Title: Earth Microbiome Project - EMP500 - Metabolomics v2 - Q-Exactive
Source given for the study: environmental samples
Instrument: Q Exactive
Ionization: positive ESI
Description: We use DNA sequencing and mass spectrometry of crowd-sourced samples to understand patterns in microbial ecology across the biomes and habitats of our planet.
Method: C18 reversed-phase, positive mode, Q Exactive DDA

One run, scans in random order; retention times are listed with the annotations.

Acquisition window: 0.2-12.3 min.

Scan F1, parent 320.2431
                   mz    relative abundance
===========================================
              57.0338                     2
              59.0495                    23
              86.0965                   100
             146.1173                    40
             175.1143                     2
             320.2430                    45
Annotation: Ion formula probably C16H34NO5+. This ion alone may not settle the call. Elutes at 2.5 min.
Peak formulas, by exact mass: m/z 320.2430 C16H34NO5+ precursor | m/z 146.1173 C7H16NO2+ | m/z 86.0965 C5H12N+ | m/z 59.0495 C3H7O+

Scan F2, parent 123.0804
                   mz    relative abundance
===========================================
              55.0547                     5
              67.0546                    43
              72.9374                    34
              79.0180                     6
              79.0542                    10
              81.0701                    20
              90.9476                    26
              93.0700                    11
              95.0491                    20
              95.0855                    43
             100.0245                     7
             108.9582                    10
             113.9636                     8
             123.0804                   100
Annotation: Composition C8H11O+; not identified further. Elutes at 2.9 min.
Peak formulas, by exact mass: m/z 123.0804 C8H11O+ precursor | m/z 95.0855 C7H11+ (loss of CO) | m/z 95.0491 C6H7O+ (loss of C2H4) | m/z 93.0700 C7H9+ (loss of CH2O) | m/z 81.0701 C6H9+ (loss of C2H2O) | m/z 79.0542 C6H7+ (loss of C2H4O) | m/z 79.0180 C5H3O+ (loss of C3H8) | m/z 67.0546 C5H7+ (loss of C3H4O) | m/z 55.0547 C4H7+ (loss of C4H4O)

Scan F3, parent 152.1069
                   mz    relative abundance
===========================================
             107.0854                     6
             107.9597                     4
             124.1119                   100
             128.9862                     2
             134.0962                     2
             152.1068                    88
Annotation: C9H14NO+; most likely C9H13NO as [M+H]+. No structure assigned. Elutes at 0.5 min.
Peak formulas, by exact mass: m/z 152.1068 C9H14NO+ precursor | m/z 124.1119 C8H14N+ (loss of CO) | m/z 107.0854 C8H11+ (loss of CH3NO)

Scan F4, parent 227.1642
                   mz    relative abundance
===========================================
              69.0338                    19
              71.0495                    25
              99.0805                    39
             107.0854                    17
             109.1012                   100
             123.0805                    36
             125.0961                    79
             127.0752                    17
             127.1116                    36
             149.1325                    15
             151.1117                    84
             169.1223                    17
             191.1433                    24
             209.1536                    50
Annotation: C13H23O3+; most likely C13H22O3 as [M+H]+. No structure assigned. Elutes at 3.0 min.
Possible structures for C13H22O3 [M+H]+ (probability): 6,6-dimethyl-2,5,10-undecanetrione, CC(=O)CCCC(C)(C)C(=O)CCC(C)=O (19%) | not listed (81%)
Peak formulas, by exact mass: m/z 209.1536 C13H21O2+ (loss of H2O) | m/z 191.1433 C13H19O+ (loss of 2 H2O) | m/z 169.1223 C10H17O2+ (loss of C3H6O) | m/z 151.1117 C10H15O+ (loss of C3H8O2) | m/z 149.1325 C11H17+ (loss of C2H6O3) | m/z 127.1116 C8H15O+ | m/z 127.0752 C7H11O2+ | m/z 125.0961 C8H13O+ | m/z 123.0805 C8H11O+ | m/z 109.1012 C8H13+ | m/z 107.0854 C8H11+ | m/z 99.0805 C6H11O+ | m/z 71.0495 C4H7O+ | m/z 69.0338 C4H5O+

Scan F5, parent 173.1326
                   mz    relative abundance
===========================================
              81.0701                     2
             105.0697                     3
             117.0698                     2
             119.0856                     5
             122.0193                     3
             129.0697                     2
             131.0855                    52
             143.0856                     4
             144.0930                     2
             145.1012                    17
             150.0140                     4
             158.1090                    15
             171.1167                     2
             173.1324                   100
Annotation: Composition C13H17+; not identified further. Elutes at 3.0 min.
Peak formulas, by exact mass: m/z 173.1324 C13H17+ precursor | m/z 158.1090 C12H14+• | m/z 145.1012 C11H13+ (loss of C2H4) | m/z 143.0856 C11H11+ (loss of C2H6) | m/z 131.0855 C10H11+ (loss of C3H6) | m/z 129.0697 C10H9+ (loss of C3H8) | m/z 119.0856 C9H11+ (loss of C4H6) | m/z 105.0697 C8H9+ (loss of C5H8) | m/z 81.0701 C6H9+ (loss of C7H8)

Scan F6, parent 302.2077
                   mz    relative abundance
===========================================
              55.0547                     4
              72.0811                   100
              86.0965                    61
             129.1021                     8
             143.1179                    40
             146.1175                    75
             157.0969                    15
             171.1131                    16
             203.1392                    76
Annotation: C14H28N3O4+; most likely C14H27N3O4 as [M+H]+. No structure assigned. Elutes at 2.8 min.
Peak formulas, by exact mass: m/z 203.1392 C9H19N2O3+ (loss of C5H9NO) | m/z 171.1131 C8H15N2O2+ | m/z 157.0969 C7H13N2O2+ | m/z 146.1175 C7H16NO2+ | m/z 143.1179 C7H15N2O+ | m/z 129.1021 C6H13N2O+ | m/z 86.0965 C5H12N+ | m/z 72.0811 C4H10N+ | m/z 55.0547 C4H7+

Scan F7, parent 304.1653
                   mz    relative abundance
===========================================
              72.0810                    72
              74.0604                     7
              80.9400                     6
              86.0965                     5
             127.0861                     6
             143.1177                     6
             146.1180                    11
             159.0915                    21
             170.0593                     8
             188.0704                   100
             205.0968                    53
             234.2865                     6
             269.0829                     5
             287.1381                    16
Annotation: Tentative: Val-trp (C16H21N3O3, [M+H]+), CC(C)C(N)C(=O)NC(Cc1c[nH]c2ccccc12)C(=O)O, or a close isomer. Class: Carboxylic acids and derivatives. Elutes at 2.4 min.
Peak formulas, by exact mass: m/z 287.1381 C16H19N2O3+ (loss of NH3) | m/z 205.0968 C11H13N2O2+ (loss of C5H9NO) | m/z 188.0704 C11H10NO2+ | m/z 170.0593 C11H8NO+ | m/z 159.0915 C10H11N2+ | m/z 143.1177 C7H15N2O+ | m/z 127.0861 C6H11N2O+ | m/z 86.0965 C5H12N+ | m/z 74.0604 C3H8NO+ | m/z 72.0810 C4H10N+

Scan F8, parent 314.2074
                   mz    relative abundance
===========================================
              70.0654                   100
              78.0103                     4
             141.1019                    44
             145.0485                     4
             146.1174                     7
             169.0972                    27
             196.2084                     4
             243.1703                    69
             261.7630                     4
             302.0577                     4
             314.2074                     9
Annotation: C15H28N3O4+; most likely C15H27N3O4 as [M+H]+. No structure assigned. Class: Polypeptides. Elutes at 2.6 min.
Peak formulas, by exact mass: m/z 314.2074 C15H28N3O4+ precursor | m/z 243.1703 C12H23N2O3+ (loss of C3H5NO) | m/z 169.0972 C8H13N2O2+ | m/z 146.1174 C7H16NO2+ | m/z 141.1019 C7H13N2O+ | m/z 70.0654 C4H8N+

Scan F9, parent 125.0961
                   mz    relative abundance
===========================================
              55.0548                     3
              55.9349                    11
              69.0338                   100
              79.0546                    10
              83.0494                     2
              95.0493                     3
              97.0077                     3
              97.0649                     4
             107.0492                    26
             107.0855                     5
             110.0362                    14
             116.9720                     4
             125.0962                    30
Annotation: Composition C8H13O+; not identified further. Elutes at 3.1 min.
Peak formulas, by exact mass: m/z 125.0962 C8H13O+ precursor | m/z 107.0855 C8H11+ (loss of H2O) | m/z 79.0546 C6H7+ (loss of C2H6O) | m/z 69.0338 C4H5O+ (loss of C4H8)

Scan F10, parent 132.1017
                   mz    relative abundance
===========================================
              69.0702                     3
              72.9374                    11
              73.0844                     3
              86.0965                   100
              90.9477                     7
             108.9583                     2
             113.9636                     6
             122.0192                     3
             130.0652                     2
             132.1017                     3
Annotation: C6H14NO2+; most likely C6H13NO2 as [M+H]+. No structure assigned. Class: Carboxylic acids and derivatives. Elutes at 0.4 min.
Possible structures for C6H13NO2 [M+H]+ (probability): Leucine, CC(C)CC(N)C(=O)O (14%) | Isoleucine, CCC(C)C(N)C(=O)O (12%) | Norleucine, CCCCC(N)C(=O)O (5%) | not listed (69%)
Peak formulas, by exact mass: m/z 132.1017 C6H14NO2+ precursor | m/z 86.0965 C5H12N+ (loss of CH2O2)

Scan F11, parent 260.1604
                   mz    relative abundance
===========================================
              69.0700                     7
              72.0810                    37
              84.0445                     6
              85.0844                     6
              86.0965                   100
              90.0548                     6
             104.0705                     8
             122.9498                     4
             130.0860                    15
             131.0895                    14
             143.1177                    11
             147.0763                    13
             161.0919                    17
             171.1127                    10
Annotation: C11H22N3O4+; most likely C11H21N3O4 as [M+H]+. No structure assigned. Elutes at 0.5 min.
Peak formulas, by exact mass: m/z 171.1127 C8H15N2O2+ (loss of C3H7NO2) | m/z 161.0919 C6H13N2O3+ (loss of C5H9NO) | m/z 147.0763 C5H11N2O3+ | m/z 143.1177 C7H15N2O+ | m/z 130.0860 C6H12NO2+ | m/z 104.0705 C4H10NO2+ | m/z 90.0548 C3H8NO2+ | m/z 86.0965 C5H12N+ | m/z 84.0445 C4H6NO+ | m/z 72.0810 C4H10N+ | m/z 69.0700 C5H9+

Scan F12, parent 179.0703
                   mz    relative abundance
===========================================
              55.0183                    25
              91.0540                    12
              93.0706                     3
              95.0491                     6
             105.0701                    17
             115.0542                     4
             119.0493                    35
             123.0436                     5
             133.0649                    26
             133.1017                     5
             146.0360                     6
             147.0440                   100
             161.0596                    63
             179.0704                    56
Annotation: C10H10O3, seen as [M+H]+. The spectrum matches Coniferyl aldehyde, COc1cc(C=CC=O)ccc1O (MSI level 2). Belongs to Benzenoids / Phenols. Elutes at 3.2 min.
Peak formulas, by exact mass: m/z 179.0704 C10H11O3+ precursor | m/z 161.0596 C10H9O2+ (loss of H2O) | m/z 147.0440 C9H7O2+ coumaroyl acylium | m/z 133.0649 C9H9O+ (loss of CH2O2) | m/z 123.0436 C7H7O2+ (piece *c1ccc(O)c(OC)c1) | m/z 119.0493 C8H7O+ (loss of C2H4O2) | m/z 115.0542 C9H7+ (loss of CH2O2 + H2O) | m/z 105.0701 C8H9+ (loss of C2H2O3) | m/z 95.0491 C6H7O+ (loss of C4H4O2) | m/z 91.0540 C7H7+ benzyl/tropylium | m/z 55.0183 C3H3O+

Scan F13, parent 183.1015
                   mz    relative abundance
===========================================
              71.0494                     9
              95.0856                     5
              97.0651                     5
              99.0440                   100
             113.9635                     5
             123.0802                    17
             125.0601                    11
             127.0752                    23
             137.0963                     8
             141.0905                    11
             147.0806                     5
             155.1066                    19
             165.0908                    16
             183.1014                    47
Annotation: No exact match. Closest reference: 4-Hydroxy-6-methyl-2-pyrone, Cc1cc(O)cc(=O)o1 ([M+H]+ 127.0390), shifted by +56.0626 (+C4H8). Likely C10H14O3, observed as [M+H]+. Treat the relationship as a lead only. Elutes at 1.4 min.
Peak formulas, by exact mass: m/z 183.1014 C10H15O3+ precursor | m/z 165.0908 C10H13O2+ (loss of H2O) | m/z 155.1066 C9H15O2+ (loss of CO) | m/z 141.0905 C8H13O2+ (loss of C2H2O) | m/z 137.0963 C9H13O+ (loss of CH2O2) | m/z 125.0601 C7H9O2+ (loss of C3H6O) | m/z 123.0802 C8H11O+ (loss of C2H4O2) | m/z 99.0440 C5H7O2+ (loss of C5H8O) | m/z 71.0494 C4H7O+

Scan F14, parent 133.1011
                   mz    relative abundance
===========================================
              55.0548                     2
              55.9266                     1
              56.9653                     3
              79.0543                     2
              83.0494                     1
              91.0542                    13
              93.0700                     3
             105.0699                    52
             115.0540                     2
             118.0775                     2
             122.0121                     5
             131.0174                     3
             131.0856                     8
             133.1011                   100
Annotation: Composition C10H13+; not identified further. Elutes at 3.0 min.
Peak formulas, by exact mass: m/z 133.1011 C10H13+ precursor | m/z 105.0699 C8H9+ (loss of C2H4) | m/z 93.0700 C7H9+ (loss of C3H4) | m/z 91.0542 C7H7+ (loss of C3H6) | m/z 55.0548 C4H7+ (loss of C6H6)

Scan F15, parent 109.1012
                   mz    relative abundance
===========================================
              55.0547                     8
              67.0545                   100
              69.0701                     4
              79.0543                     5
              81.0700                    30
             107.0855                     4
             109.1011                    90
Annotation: Composition C8H13+; not identified further. Elutes at 3.0 min.
Peak formulas, by exact mass: m/z 109.1011 C8H13+ precursor | m/z 81.0700 C6H9+ (loss of C2H4) | m/z 79.0543 C6H7+ (loss of C2H6) | m/z 69.0701 C5H9+ (loss of C3H4) | m/z 67.0545 C5H7+ (loss of C3H6) | m/z 55.0547 C4H7+ (loss of C4H6)

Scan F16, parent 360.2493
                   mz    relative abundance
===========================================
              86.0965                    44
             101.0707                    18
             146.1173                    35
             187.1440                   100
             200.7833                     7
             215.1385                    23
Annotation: C17H34N3O5+; most likely C17H33N3O5 as [M+H]+. No structure assigned. Class: Polypeptides. Elutes at 3.3 min.
Peak formulas, by exact mass: m/z 215.1385 C10H19N2O3+ | m/z 187.1440 C9H19N2O2+ | m/z 146.1173 C7H16NO2+ | m/z 101.0707 C4H9N2O+ | m/z 86.0965 C5H12N+

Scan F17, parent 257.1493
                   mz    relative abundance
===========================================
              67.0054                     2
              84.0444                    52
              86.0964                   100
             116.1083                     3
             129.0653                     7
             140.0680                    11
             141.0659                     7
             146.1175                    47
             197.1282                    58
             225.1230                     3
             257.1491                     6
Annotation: C12H21N2O4+; most likely C12H20N2O4 as [M+H]+. No structure assigned. Class: Carboxylic acids and derivatives. Elutes at 2.3 min.
Possible structures for C12H20N2O4 [M+H]+ (probability): Pyroglutamylleucine methyl ester, COC(=O)C(CC(C)C)NC(=O)C1CCC(=O)N1 (18%) | not listed (82%)
Peak formulas, by exact mass: m/z 257.1491 C12H21N2O4+ precursor | m/z 197.1282 C10H17N2O2+ (loss of C2H4O2) | m/z 146.1175 C7H16NO2+ | m/z 141.0659 C6H9N2O2+ | m/z 129.0653 C5H9N2O2+ | m/z 86.0964 C5H12N+ | m/z 84.0444 C4H6NO+

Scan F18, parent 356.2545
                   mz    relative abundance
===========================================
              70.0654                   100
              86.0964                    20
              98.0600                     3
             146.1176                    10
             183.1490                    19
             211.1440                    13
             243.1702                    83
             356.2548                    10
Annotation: Level 3: related to the [M+H]+ ion of diprotin A, CCC(C)C(N)C(=O)N1CCCC1C(=O)NC(C(=O)O)C(C)CC, with +CH2 (+14.0157 Da). So [M+H]+ of C18H33N3O4. Most simply one more CH2 (methylated form or homolog), position undetermined. Elutes at 3.4 min.
Peak formulas, by exact mass: m/z 356.2548 C18H34N3O4+ precursor | m/z 243.1702 C12H23N2O3+ | m/z 211.1440 C11H19N2O2+ | m/z 183.1490 C10H19N2O+ | m/z 146.1176 C7H16NO2+ | m/z 98.0600 C5H8NO+ | m/z 86.0964 C5H12N+ | m/z 70.0654 C4H8N+

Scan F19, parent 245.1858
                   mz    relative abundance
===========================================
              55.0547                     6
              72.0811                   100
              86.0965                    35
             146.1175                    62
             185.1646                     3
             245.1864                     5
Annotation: C12H25N2O3+; most likely C12H24N2O3 as [M+H]+. No structure assigned. Class: Carboxylic acids and derivatives. Elutes at 2.7 min.
Peak formulas, by exact mass: m/z 245.1864 C12H25N2O3+ precursor | m/z 146.1175 C7H16NO2+ (loss of C5H9NO) | m/z 86.0965 C5H12N+ | m/z 72.0811 C4H10N+ | m/z 55.0547 C4H7+

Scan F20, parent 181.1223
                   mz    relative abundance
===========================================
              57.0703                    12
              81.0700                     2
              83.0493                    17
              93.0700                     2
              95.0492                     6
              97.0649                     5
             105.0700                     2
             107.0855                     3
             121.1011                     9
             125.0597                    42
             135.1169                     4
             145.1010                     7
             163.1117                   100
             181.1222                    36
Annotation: C11H17O2+; most likely C11H16O2 as [M+H]+. No structure assigned. Elutes at 2.6 min.
Possible structures for C11H16O2 [M+H]+ (probability): 3-methyl-1-(7-oxabicyclo[2.2.1]heptan-2-yl)but-2-en-1-one, CC(C)=CC(=O)C1CC2CCC1O2 (6%) | 2,2-dimethyl-5,6,7,8-tetrahydro-3H-chromen-4-one, CC1(C)CC(=O)C2=C(CCCC2)O1 (6%) | CC(C)=CC(=O)CC1CCCC1=O (in silico) (3%) | not listed (85%)
Peak formulas, by exact mass: m/z 181.1222 C11H17O2+ precursor | m/z 163.1117 C11H15O+ (loss of H2O) | m/z 145.1010 C11H13+ (loss of 2 H2O) | m/z 135.1169 C10H15+ (loss of CH2O2) | m/z 125.0597 C7H9O2+ (loss of C4H8) | m/z 121.1011 C9H13+ (loss of C2H4O2) | m/z 97.0649 C6H9O+ (loss of C5H8O) | m/z 95.0492 C6H7O+ (loss of C5H10O) | m/z 83.0493 C5H7O+ (loss of C6H10O) | m/z 57.0703 C4H9+

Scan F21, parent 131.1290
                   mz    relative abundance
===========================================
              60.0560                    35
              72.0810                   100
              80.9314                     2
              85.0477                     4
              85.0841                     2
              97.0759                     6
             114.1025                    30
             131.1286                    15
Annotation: Agmatine, N=C(N)NCCCCN; C5H14N4, [M+H]+. No standard was run. Elutes at 0.3 min.
Possible structures for C5H14N4 [M+H]+ (probability): Agmatine, N=C(N)NCCCCN (95%) | not listed (5%)
Peak formulas, by exact mass: m/z 131.1286 C5H15N4+ precursor | m/z 114.1025 C5H12N3+ (loss of NH3) | m/z 72.0810 C4H10N+ (piece *CCCCN)

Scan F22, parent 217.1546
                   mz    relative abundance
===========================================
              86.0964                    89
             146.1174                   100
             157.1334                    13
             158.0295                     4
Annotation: C10H21N2O3+; most likely C10H20N2O3 as [M+H]+. No structure assigned. Class: Carboxylic acids and derivatives. Elutes at 2.0 min.
Peak formulas, by exact mass: m/z 157.1334 C8H17N2O+ (loss of C2H4O2) | m/z 146.1174 C7H16NO2+ (loss of C3H5NO) | m/z 86.0964 C5H12N+

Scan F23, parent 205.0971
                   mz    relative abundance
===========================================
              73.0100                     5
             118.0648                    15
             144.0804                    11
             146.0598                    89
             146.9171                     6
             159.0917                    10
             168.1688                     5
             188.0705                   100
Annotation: Neutral formula C11H12N2O2 ([M+H]+); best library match Tryptophan, SMILES NC(Cc1c[nH]c2ccccc12)C(=O)O. Could also be O=C(O)CNCc1c[nH]c2ccccc12. Compound class: Organoheterocyclic compounds / Indoles and derivatives. Elutes at 0.9 min.
Peak formulas, by exact mass: m/z 188.0705 C11H10NO2+ (loss of NH3) | m/z 159.0917 C10H11N2+ (loss of CH2O2) | m/z 146.0598 C9H8NO+ (loss of C2H5NO) | m/z 144.0804 C10H10N+ (loss of CH3NO2) | m/z 118.0648 C8H8N+ (loss of C3H5NO2)

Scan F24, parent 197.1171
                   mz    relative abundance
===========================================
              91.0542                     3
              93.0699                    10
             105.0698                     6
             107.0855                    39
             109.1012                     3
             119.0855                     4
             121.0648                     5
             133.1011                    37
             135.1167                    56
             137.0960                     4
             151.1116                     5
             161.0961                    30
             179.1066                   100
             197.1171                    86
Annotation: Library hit: Loliolide; C11H16O3; [M+H]+; CC1(C)CC(O)CC2(C)OC(=O)C=C12. Regioisomers cannot be ruled out by MS2. Elutes at 3.0 min.
Peak formulas, by exact mass: m/z 197.1171 C11H17O3+ precursor | m/z 179.1066 C11H15O2+ (loss of H2O) | m/z 161.0961 C11H13O+ (loss of 2 H2O) | m/z 151.1116 C10H15O+ (loss of CH2O2) | m/z 137.0960 C9H13O+ (loss of C2H4O2) | m/z 135.1167 C10H15+ (loss of CH2O3) | m/z 133.1011 C10H13+ (loss of CH2O2 + H2O) | m/z 121.0648 C8H9O+ (loss of C3H8O2) | m/z 119.0855 C9H11+ (loss of C2H6O3) | m/z 109.1012 C8H13+ (loss of C3H4O3) | m/z 107.0855 C8H11+ (loss of C3H6O3) | m/z 105.0698 C8H9+ (loss of C3H8O3) | m/z 93.0699 C7H9+ | m/z 91.0542 C7H7+

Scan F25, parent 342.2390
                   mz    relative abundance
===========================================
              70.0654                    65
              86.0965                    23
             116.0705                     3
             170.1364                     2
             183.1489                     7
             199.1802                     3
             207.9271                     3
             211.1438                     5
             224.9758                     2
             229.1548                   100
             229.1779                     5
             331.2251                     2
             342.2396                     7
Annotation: Neutral formula C17H31N3O4 ([M+H]+); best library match diprotin A, SMILES CCC(C)C(N)C(=O)N1CCCC1C(=O)NC(C(=O)O)C(C)CC. Isomers are not excluded. Elutes at 2.7 min.
Peak formulas, by exact mass: m/z 342.2396 C17H32N3O4+ precursor | m/z 229.1548 C11H21N2O3+ | m/z 211.1438 C11H19N2O2+ | m/z 183.1489 C10H19N2O+ | m/z 86.0965 C5H12N+ | m/z 70.0654 C4H8N+

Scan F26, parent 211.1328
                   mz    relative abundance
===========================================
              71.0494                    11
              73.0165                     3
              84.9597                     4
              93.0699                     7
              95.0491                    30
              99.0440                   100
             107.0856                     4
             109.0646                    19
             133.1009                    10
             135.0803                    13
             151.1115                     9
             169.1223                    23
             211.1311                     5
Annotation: Composition C12H19O3+; not identified further. Elutes at 2.3 min.
Peak formulas, by exact mass: m/z 211.1311 C12H19O3+ precursor | m/z 169.1223 C10H17O2+ (loss of C2H2O) | m/z 151.1115 C10H15O+ (loss of C2H4O2) | m/z 135.0803 C9H11O+ (loss of C3H8O2) | m/z 133.1009 C10H13+ (loss of C2H6O3) | m/z 109.0646 C7H9O+ | m/z 99.0440 C5H7O2+ | m/z 95.0491 C6H7O+ | m/z 93.0699 C7H9+ | m/z 71.0494 C4H7O+

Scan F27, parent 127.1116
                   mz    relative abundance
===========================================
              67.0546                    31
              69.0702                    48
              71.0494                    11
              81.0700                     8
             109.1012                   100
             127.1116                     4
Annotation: Composition C8H15O+; not identified further. Elutes at 3.1 min.
Peak formulas, by exact mass: m/z 127.1116 C8H15O+ precursor | m/z 109.1012 C8H13+ (loss of H2O) | m/z 81.0700 C6H9+ (loss of C2H6O) | m/z 71.0494 C4H7O+ (loss of C4H8) | m/z 69.0702 C5H9+ (loss of C3H6O) | m/z 67.0546 C5H7+ (loss of C3H8O)

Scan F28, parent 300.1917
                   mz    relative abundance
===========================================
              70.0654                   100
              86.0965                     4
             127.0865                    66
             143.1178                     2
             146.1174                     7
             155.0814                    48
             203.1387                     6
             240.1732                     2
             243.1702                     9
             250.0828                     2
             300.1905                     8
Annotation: C14H26N3O4+; most likely C14H25N3O4 as [M+H]+. No structure assigned. Class: Polypeptides. Elutes at 2.5 min.
Peak formulas, by exact mass: m/z 300.1905 C14H26N3O4+ precursor | m/z 243.1702 C12H23N2O3+ (loss of C2H3NO) | m/z 203.1387 C9H19N2O3+ (loss of C5H7NO) | m/z 155.0814 C7H11N2O2+ | m/z 146.1174 C7H16NO2+ | m/z 127.0865 C6H11N2O+ | m/z 70.0654 C4H8N+
